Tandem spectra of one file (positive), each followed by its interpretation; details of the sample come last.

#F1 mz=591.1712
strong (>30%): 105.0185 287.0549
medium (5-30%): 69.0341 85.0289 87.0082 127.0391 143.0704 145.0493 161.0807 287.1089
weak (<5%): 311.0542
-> The ion is C28H31O14+. Likely class: Flavonoids. tR 363 s.
Peak formulas, by exact mass: 311.0542 = C17H11O6+; 287.0549 = C15H11O6+; 161.0807 = C7H13O4+; 145.0493 = C6H9O4+; 143.0704 = C7H11O3+; 127.0391 = C6H7O3+; 105.0185 = C3H5O4+; 87.0082 = C3H3O3+; 85.0289 = C4H5O2+; 69.0341 = C4H5O+

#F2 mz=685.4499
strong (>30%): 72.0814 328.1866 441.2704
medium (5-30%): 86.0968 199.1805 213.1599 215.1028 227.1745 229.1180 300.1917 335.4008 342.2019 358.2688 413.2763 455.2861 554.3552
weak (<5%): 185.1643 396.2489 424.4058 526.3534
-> Likely formula C33H60N6O9 ([M+H]+, ion C33H61N6O9+). tR 350 s.
Peak formulas, by exact mass: 554.3552 = C27H48N5O7+; 455.2861 = C22H39N4O6+; 441.2704 = C21H37N4O6+; 396.2489 = C20H34N3O5+; 342.2019 = C16H28N3O5+; 328.1866 = C15H26N3O5+; 300.1917 = C14H26N3O4+; 229.1180 = C10H17N2O4+; 215.1028 = C9H15N2O4+; 213.1599 = C11H21N2O2+; 199.1805 = C11H23N2O+; 185.1643 = C10H21N2O+; 86.0968 = C5H12N+; 72.0814 = C4H10N+

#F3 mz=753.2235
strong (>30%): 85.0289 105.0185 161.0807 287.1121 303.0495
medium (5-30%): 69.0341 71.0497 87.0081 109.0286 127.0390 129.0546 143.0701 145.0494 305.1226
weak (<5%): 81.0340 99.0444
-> The ion is C34H41O19+. tR 352 s.
Peak formulas, by exact mass: 305.1226 = C13H21O8+; 303.0495 = C15H11O7+; 287.1121 = C13H19O7+; 161.0807 = C7H13O4+; 145.0494 = C6H9O4+; 143.0701 = C7H11O3+; 129.0546 = C6H9O3+; 127.0390 = C6H7O3+; 109.0286 = C6H5O2+; 105.0185 = C3H5O4+; 99.0444 = C5H7O2+; 87.0081 = C3H3O3+; 85.0289 = C4H5O2+; 81.0340 = C5H5O+; 71.0497 = C4H7O+; 69.0341 = C4H5O+

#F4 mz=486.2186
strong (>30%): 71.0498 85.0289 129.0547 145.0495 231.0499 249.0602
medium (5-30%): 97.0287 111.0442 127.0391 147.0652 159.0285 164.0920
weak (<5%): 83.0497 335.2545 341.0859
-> Likely formula C19H32O13 ([M+NH4]+, ion C19H36NO13+). tR 238 s.
Peak formulas, by exact mass: 249.0602 = C9H13O8+; 231.0499 = C9H11O7+; 164.0920 = C6H14NO4+; 159.0285 = C6H7O5+; 147.0652 = C6H11O4+; 145.0495 = C6H9O4+; 129.0547 = C6H9O3+; 127.0391 = C6H7O3+; 111.0442 = C6H7O2+; 97.0287 = C5H5O2+; 85.0289 = C4H5O2+; 83.0497 = C5H7O+; 71.0498 = C4H7O+

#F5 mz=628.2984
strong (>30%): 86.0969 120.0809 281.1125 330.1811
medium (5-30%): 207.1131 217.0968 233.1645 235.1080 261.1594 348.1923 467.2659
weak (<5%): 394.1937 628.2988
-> Likely formula C31H41N5O9 ([M+H]+, ion C31H42N5O9+). tR 296 s.
Chance of each structure for C31H41N5O9 [M+H]+: CC(C)CC(NC(=O)C(CO)NC(=O)C(N)Cc1ccccc1)C(=O)NC(Cc1ccccc1)C(=O)NC(CC(=O)O)C(=O)O (in silico) (13%); none of these (87%)
Peak formulas, by exact mass: 628.2988 = C31H42N5O9+ precursor; 394.1937 = C14H28N5O8+; 348.1923 = C18H26N3O4+; 330.1811 = C18H24N3O3+; 281.1125 = C13H17N2O5+; 261.1594 = C15H21N2O2+; 235.1080 = C12H15N2O3+; 233.1645 = C14H21N2O+; 217.0968 = C12H13N2O2+; 207.1131 = C11H15N2O2+; 120.0809 = C8H10N+; 86.0969 = C5H12N+

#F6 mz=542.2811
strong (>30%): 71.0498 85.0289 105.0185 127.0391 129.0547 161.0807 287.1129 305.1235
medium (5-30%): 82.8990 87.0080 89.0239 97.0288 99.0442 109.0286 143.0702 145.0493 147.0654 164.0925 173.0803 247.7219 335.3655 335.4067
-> Likely formula C23H40O13 ([M+NH4]+, ion C23H44NO13+). tR 358 s.
Peak formulas, by exact mass: 305.1235 = C13H21O8+; 287.1129 = C13H19O7+; 173.0803 = C8H13O4+; 164.0925 = C6H14NO4+; 161.0807 = C7H13O4+; 147.0654 = C6H11O4+; 145.0493 = C6H9O4+; 143.0702 = C7H11O3+; 129.0547 = C6H9O3+; 127.0391 = C6H7O3+; 109.0286 = C6H5O2+; 105.0185 = C3H5O4+; 99.0442 = C5H7O2+; 97.0288 = C5H5O2+; 89.0239 = C3H5O3+; 87.0080 = C3H3O3+; 85.0289 = C4H5O2+; 71.0498 = C4H7O+

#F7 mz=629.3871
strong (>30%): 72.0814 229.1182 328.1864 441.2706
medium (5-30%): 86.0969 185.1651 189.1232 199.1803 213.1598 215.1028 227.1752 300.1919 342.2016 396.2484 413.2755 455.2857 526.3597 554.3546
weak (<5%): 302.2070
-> Likely formula C29H52N6O9 ([M+H]+, ion C29H53N6O9+). tR 279 s.
Peak formulas, by exact mass: 554.3546 = C27H48N5O7+ (loss of C2H5NO2); 526.3597 = C26H48N5O6+; 455.2857 = C22H39N4O6+; 441.2706 = C21H37N4O6+; 342.2016 = C16H28N3O5+; 328.1864 = C15H26N3O5+; 302.2070 = C14H28N3O4+; 300.1919 = C14H26N3O4+; 229.1182 = C10H17N2O4+; 227.1752 = C12H23N2O2+; 215.1028 = C9H15N2O4+; 213.1598 = C11H21N2O2+; 199.1803 = C11H23N2O+; 189.1232 = C8H17N2O3+; 185.1651 = C10H21N2O+; 86.0969 = C5H12N+; 72.0814 = C4H10N+

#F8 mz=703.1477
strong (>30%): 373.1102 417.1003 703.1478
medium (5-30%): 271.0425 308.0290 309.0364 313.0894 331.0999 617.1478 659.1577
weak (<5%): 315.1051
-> Likely formula C30H32O18 ([M+Na]+, ion C30H32NaO18+). tR 281 s.
Chance of each structure for C30H32O18 [M+Na]+: Kaempferol 3-(6G-malonylneohesperidoside), CC1OC(OC2C(Oc3c(-c4ccc(O)cc4)oc4cc(O)cc(O)c4c3=O)OC(COC(=O)CC(=O)O)C(O)C2O)C(O)C(O)C1O (48%); none of these (52%)
Peak formulas, by exact mass: 703.1478 = C30H32NaO18+ precursor; 659.1577 = C29H32NaO16+ (loss of CO2); 617.1478 = C27H30NaO15+ (loss of C3H2O3); 417.1003 = C15H22NaO12+; 373.1102 = C14H22NaO10+; 331.0999 = C12H20NaO9+; 315.1051 = C12H20NaO8+; 313.0894 = C12H18NaO8+; 309.0364 = C15H10NaO6+; 308.0290 = C15H9NaO6+•; 271.0425 = C9H12NaO8+

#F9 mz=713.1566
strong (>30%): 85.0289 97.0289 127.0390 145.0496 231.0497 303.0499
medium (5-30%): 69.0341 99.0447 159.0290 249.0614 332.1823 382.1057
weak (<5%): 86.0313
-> Likely formula C30H32O20 ([M+H]+, ion C30H33O20+). Likely class: Flavonoids. tR 264 s.
Peak formulas, by exact mass: 303.0499 = C15H11O7+; 249.0614 = C9H13O8+; 231.0497 = C9H11O7+; 159.0290 = C6H7O5+; 145.0496 = C6H9O4+; 127.0390 = C6H7O3+; 99.0447 = C5H7O2+; 97.0289 = C5H5O2+; 85.0289 = C4H5O2+; 69.0341 = C4H5O+

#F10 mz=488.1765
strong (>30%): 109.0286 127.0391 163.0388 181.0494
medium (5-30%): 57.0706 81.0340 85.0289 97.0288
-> Likely formula C21H26O12 ([M+NH4]+, ion C21H30NO12+). tR 346 s.
Peak formulas, by exact mass: 181.0494 = C9H9O4+; 163.0388 = C9H7O3+; 127.0391 = C6H7O3+; 109.0286 = C6H5O2+; 97.0288 = C5H5O2+; 85.0289 = C4H5O2+; 81.0340 = C5H5O+; 57.0706 = C4H9+

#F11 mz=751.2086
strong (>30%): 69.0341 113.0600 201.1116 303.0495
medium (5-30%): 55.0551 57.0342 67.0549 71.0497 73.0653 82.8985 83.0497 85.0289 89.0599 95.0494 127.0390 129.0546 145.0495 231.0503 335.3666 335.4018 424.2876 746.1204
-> Best ion formula, uncertain: C34H39O19+. tR 348 s.
Peak formulas, by exact mass: 303.0495 = C15H11O7+; 231.0503 = C9H11O7+; 201.1116 = C10H17O4+; 145.0495 = C6H9O4+; 129.0546 = C6H9O3+; 127.0390 = C6H7O3+; 113.0600 = C6H9O2+; 95.0494 = C6H7O+; 89.0599 = C4H9O2+; 85.0289 = C4H5O2+; 83.0497 = C5H7O+; 73.0653 = C4H9O+; 71.0497 = C4H7O+; 69.0341 = C4H5O+; 67.0549 = C5H7+; 57.0342 = C3H5O+; 55.0551 = C4H7+

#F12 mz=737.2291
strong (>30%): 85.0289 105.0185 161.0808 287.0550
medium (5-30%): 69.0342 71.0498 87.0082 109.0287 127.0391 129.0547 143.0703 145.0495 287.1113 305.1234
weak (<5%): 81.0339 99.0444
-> The ion is C34H41O18+. tR 364 s.
Peak formulas, by exact mass: 305.1234 = C13H21O8+; 287.1113 = C13H19O7+; 287.0550 = C15H11O6+; 161.0808 = C7H13O4+; 145.0495 = C6H9O4+; 143.0703 = C7H11O3+; 129.0547 = C6H9O3+; 127.0391 = C6H7O3+; 109.0287 = C6H5O2+; 105.0185 = C3H5O4+; 99.0444 = C5H7O2+; 87.0082 = C3H3O3+; 85.0289 = C4H5O2+; 81.0339 = C5H5O+; 71.0498 = C4H7O+; 69.0342 = C4H5O+

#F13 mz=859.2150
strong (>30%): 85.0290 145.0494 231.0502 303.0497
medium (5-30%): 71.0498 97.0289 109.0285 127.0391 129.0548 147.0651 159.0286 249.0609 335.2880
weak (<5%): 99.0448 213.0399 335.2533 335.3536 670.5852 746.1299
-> Likely formula C36H42O24 ([M+H]+, ion C36H43O24+). tR 253 s.
Chance of each structure for C36H42O24 [M+H]+: CC1OC(OCC2OC(Oc3c(-c4ccc(O)c(O)c4)oc4cc(O)cc(O)c4c3=O)C(OC3OC(COC(=O)CC(=O)O)C(O)C(O)C3O)C(O)C2O)C(O)C(O)C1O (in silico) (6%); CC1OC(OC2C(Oc3c(-c4ccc(O)c(O)c4)oc4cc(O)cc(O)c4c3=O)OC(COC3OC(COC(=O)CC(=O)O)C(O)C(O)C3O)C(O)C2O)C(O)C(O)C1O (in silico) (4%); none of these (90%)
Peak formulas, by exact mass: 303.0497 = C15H11O7+; 249.0609 = C9H13O8+; 231.0502 = C9H11O7+; 213.0399 = C9H9O6+; 159.0286 = C6H7O5+; 147.0651 = C6H11O4+; 145.0494 = C6H9O4+; 129.0548 = C6H9O3+; 127.0391 = C6H7O3+; 109.0285 = C6H5O2+; 99.0448 = C5H7O2+; 97.0289 = C5H5O2+; 85.0290 = C4H5O2+; 71.0498 = C4H7O+

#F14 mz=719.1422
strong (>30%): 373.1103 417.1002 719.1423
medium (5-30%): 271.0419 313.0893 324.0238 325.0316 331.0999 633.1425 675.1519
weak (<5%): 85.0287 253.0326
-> Likely formula C30H32O19 ([M+Na]+, ion C30H32NaO19+). tR 272 s.
Chance of each structure for C30H32O19 [M+Na]+: Quercetin 3-(6''-malonylneohesperidoside), CC1OC(OC2C(Oc3c(-c4ccc(O)c(O)c4)oc4cc(O)cc(O)c4c3=O)OC(COC(=O)CC(=O)O)C(O)C2O)C(O)C(O)C1O (49%); CC1OC(OCC2OC(Oc3c(-c4ccc(O)c(O)c4)oc4cc(O)cc(O)c4c3=O)C(O)C(OC(=O)CC(=O)O)C2O)C(O)C(O)C1O (19%); none of these (32%)
Peak formulas, by exact mass: 719.1423 = C30H32NaO19+ precursor; 675.1519 = C29H32NaO17+ (loss of CO2); 633.1425 = C27H30NaO16+ (loss of C3H2O3); 417.1002 = C15H22NaO12+; 373.1103 = C14H22NaO10+; 331.0999 = C12H20NaO9+; 325.0316 = C15H10NaO7+; 324.0238 = C15H9NaO7+•; 313.0893 = C12H18NaO8+; 271.0419 = C9H12NaO8+; 253.0326 = C9H10NaO7+; 85.0287 = C4H5O2+

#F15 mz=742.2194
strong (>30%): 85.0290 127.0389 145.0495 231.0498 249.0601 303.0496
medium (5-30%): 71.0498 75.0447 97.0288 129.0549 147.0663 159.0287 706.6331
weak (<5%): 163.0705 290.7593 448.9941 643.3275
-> Best ion formula, uncertain: C32H40NO19+. tR 271 s.
Peak formulas, by exact mass: 303.0496 = C15H11O7+; 249.0601 = C9H13O8+; 231.0498 = C9H11O7+; 159.0287 = C6H7O5+; 147.0663 = C6H11O4+; 145.0495 = C6H9O4+; 129.0549 = C6H9O3+; 127.0389 = C6H7O3+; 97.0288 = C5H5O2+; 85.0290 = C4H5O2+; 75.0447 = C3H7O2+; 71.0498 = C4H7O+

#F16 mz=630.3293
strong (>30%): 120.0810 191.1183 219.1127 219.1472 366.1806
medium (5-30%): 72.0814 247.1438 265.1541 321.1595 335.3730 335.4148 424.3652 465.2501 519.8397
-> Likely formula C35H43N5O6 ([M+H]+, ion C35H44N5O6+). tR 330 s.
Chance of each structure for C35H43N5O6 [M+H]+: CC(NC(=O)C(N)Cc1ccccc1)C(=O)NC(Cc1ccccc1)C(=O)NC(C(=O)NC(Cc1ccccc1)C(=O)O)C(C)C (in silico) (10%); CC(N)C(=O)NC(Cc1ccccc1)C(=O)NC(Cc1ccccc1)C(=O)NC(C(=O)NC(Cc1ccccc1)C(=O)O)C(C)C (in silico) (3%); none of these (87%)
Peak formulas, by exact mass: 465.2501 = C26H33N4O4+; 366.1806 = C21H24N3O3+; 321.1595 = C20H21N2O2+; 265.1541 = C14H21N2O3+; 247.1438 = C14H19N2O2+; 219.1127 = C12H15N2O2+; 191.1183 = C11H15N2O+; 120.0810 = C8H10N+; 72.0814 = C4H10N+

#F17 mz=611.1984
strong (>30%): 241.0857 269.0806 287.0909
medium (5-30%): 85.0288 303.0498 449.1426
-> The ion is C28H35O15+. tR 294 s.
Peak formulas, by exact mass: 449.1426 = C22H25O10+; 303.0498 = C15H11O7+; 287.0909 = C16H15O5+; 269.0806 = C16H13O4+; 241.0857 = C15H13O3+; 85.0288 = C4H5O2+

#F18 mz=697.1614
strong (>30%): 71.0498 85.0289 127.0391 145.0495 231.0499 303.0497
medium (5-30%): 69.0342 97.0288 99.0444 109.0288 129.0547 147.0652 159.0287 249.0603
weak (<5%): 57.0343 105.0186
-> The ion is C30H33O19+. tR 271 s.
Peak formulas, by exact mass: 303.0497 = C15H11O7+; 249.0603 = C9H13O8+; 231.0499 = C9H11O7+; 159.0287 = C6H7O5+; 147.0652 = C6H11O4+; 145.0495 = C6H9O4+; 129.0547 = C6H9O3+; 127.0391 = C6H7O3+; 109.0288 = C6H5O2+; 105.0186 = C3H5O4+; 99.0444 = C5H7O2+; 97.0288 = C5H5O2+; 85.0289 = C4H5O2+; 71.0498 = C4H7O+; 69.0342 = C4H5O+; 57.0343 = C3H5O+

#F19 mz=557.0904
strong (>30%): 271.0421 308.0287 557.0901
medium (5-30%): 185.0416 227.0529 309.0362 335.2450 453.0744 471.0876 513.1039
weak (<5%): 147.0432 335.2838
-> Likely formula C24H22O14 ([M+Na]+, ion C24H22NaO14+). tR 296 s.
Chance of each structure for C24H22O14 [M+Na]+: UNII-Y21Y84KXUM, O=C(O)CC(=O)OCC1OC(Oc2c(-c3ccc(O)cc3)oc3cc(O)cc(O)c3c2=O)C(O)C(O)C1O (49%); O=C(O)CC(=O)OC1C(O)C(CO)OC(Oc2c(-c3ccc(O)cc3)oc3cc(O)cc(O)c3c2=O)C1O (13%); O=C(O)CC(=O)OC1C(CO)OC(Oc2c(-c3ccc(O)cc3)oc3cc(O)cc(O)c3c2=O)C(O)C1O (11%); none of these (27%)
Peak formulas, by exact mass: 557.0901 = C24H22NaO14+ precursor; 309.0362 = C15H10NaO6+; 308.0287 = C15H9NaO6+•; 271.0421 = C9H12NaO8+; 227.0529 = C8H12NaO6+; 185.0416 = C6H10NaO5+

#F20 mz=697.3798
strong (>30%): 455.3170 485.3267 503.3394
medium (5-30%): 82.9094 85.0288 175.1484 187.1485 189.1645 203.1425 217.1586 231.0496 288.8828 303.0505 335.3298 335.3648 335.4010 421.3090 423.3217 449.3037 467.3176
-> Likely formula C36H56O13 ([M+H]+, ion C36H57O13+). Likely class: Steroids and steroid derivatives. tR 356 s.
Peak formulas, by exact mass: 503.3394 = C30H47O6+; 485.3267 = C30H45O5+; 467.3176 = C30H43O4+; 455.3170 = C29H43O4+; 421.3090 = C29H41O2+; 335.3298 = C23H43O+; 303.0505 = C15H11O7+; 231.0496 = C9H11O7+; 217.1586 = C15H21O+; 203.1425 = C14H19O+; 189.1645 = C14H21+; 187.1485 = C14H19+; 175.1484 = C13H19+; 85.0288 = C4H5O2+

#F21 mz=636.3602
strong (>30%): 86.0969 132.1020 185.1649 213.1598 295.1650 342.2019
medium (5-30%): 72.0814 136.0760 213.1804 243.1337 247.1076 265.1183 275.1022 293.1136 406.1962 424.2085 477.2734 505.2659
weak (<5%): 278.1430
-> Likely formula C31H49N5O9 ([M+H]+, ion C31H50N5O9+). tR 275 s.
Peak formulas, by exact mass: 505.2659 = C25H37N4O7+; 424.2085 = C20H30N3O7+; 406.1962 = C20H28N3O6+; 342.2019 = C16H28N3O5+; 295.1650 = C15H23N2O4+; 293.1136 = C14H17N2O5+; 275.1022 = C14H15N2O4+; 265.1183 = C13H17N2O4+; 247.1076 = C13H15N2O3+; 243.1337 = C11H19N2O4+; 213.1598 = C11H21N2O2+; 185.1649 = C10H21N2O+; 136.0760 = C8H10NO+; 132.1020 = C6H14NO2+; 86.0969 = C5H12N+; 72.0814 = C4H10N+

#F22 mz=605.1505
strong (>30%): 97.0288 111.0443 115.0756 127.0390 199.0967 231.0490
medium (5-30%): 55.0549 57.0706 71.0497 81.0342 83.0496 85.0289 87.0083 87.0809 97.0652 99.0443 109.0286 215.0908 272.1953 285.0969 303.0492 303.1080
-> Best ion formula, uncertain: C28H29O15+. tR 368 s.
Peak formulas, by exact mass: 303.1080 = C13H19O8+; 303.0492 = C15H11O7+; 285.0969 = C13H17O7+; 231.0490 = C9H11O7+; 215.0908 = C10H15O5+; 199.0967 = C10H15O4+; 127.0390 = C6H7O3+; 115.0756 = C6H11O2+; 111.0443 = C6H7O2+; 109.0286 = C6H5O2+; 99.0443 = C5H7O2+; 97.0652 = C6H9O+; 97.0288 = C5H5O2+; 87.0809 = C5H11O+; 87.0083 = C3H3O3+; 85.0289 = C4H5O2+; 83.0496 = C5H7O+; 81.0342 = C5H5O+; 71.0497 = C4H7O+; 57.0706 = C4H9+; 55.0549 = C4H7+

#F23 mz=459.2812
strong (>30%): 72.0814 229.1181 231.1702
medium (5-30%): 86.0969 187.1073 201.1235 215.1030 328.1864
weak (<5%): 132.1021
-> Likely formula C21H38N4O7 ([M+H]+, ion C21H39N4O7+). tR 262 s.
Peak formulas, by exact mass: 328.1864 = C15H26N3O5+; 231.1702 = C11H23N2O3+; 229.1181 = C10H17N2O4+; 215.1030 = C9H15N2O4+; 201.1235 = C9H17N2O3+; 187.1073 = C8H15N2O3+; 132.1021 = C6H14NO2+; 86.0969 = C5H12N+; 72.0814 = C4H10N+

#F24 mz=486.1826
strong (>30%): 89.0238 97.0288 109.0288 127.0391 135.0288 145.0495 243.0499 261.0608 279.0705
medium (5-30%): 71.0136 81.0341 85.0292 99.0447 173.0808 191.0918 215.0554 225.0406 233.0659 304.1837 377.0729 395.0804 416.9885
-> Likely formula C18H28O14 ([M+NH4]+, ion C18H32NO14+). tR 258 s.
Peak formulas, by exact mass: 279.0705 = C10H15O9+; 261.0608 = C10H13O8+; 243.0499 = C10H11O7+; 233.0659 = C9H13O7+; 225.0406 = C10H9O6+; 215.0554 = C9H11O6+; 191.0918 = C8H15O5+; 173.0808 = C8H13O4+; 145.0495 = C6H9O4+; 135.0288 = C4H7O5+; 127.0391 = C6H7O3+; 109.0288 = C6H5O2+; 99.0447 = C5H7O2+; 97.0288 = C5H5O2+; 89.0238 = C3H5O3+; 85.0292 = C4H5O2+; 81.0341 = C5H5O+; 71.0136 = C3H3O2+

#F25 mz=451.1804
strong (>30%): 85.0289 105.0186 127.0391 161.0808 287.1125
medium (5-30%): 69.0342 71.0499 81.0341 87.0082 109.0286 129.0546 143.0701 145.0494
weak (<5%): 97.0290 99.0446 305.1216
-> Best ion formula, uncertain: C19H31O12+. tR 353 s.
Peak formulas, by exact mass: 287.1125 = C13H19O7+; 161.0808 = C7H13O4+; 145.0494 = C6H9O4+; 143.0701 = C7H11O3+; 129.0546 = C6H9O3+; 127.0391 = C6H7O3+; 109.0286 = C6H5O2+; 105.0186 = C3H5O4+; 99.0446 = C5H7O2+; 97.0290 = C5H5O2+; 87.0082 = C3H3O3+; 85.0289 = C4H5O2+; 81.0341 = C5H5O+; 71.0499 = C4H7O+; 69.0342 = C4H5O+

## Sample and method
Organism: Rumex scutatus
Mass spectrometer: Orbitrap Fusion
Material: leaf
Setting: botanical garden, adult live plants
Title: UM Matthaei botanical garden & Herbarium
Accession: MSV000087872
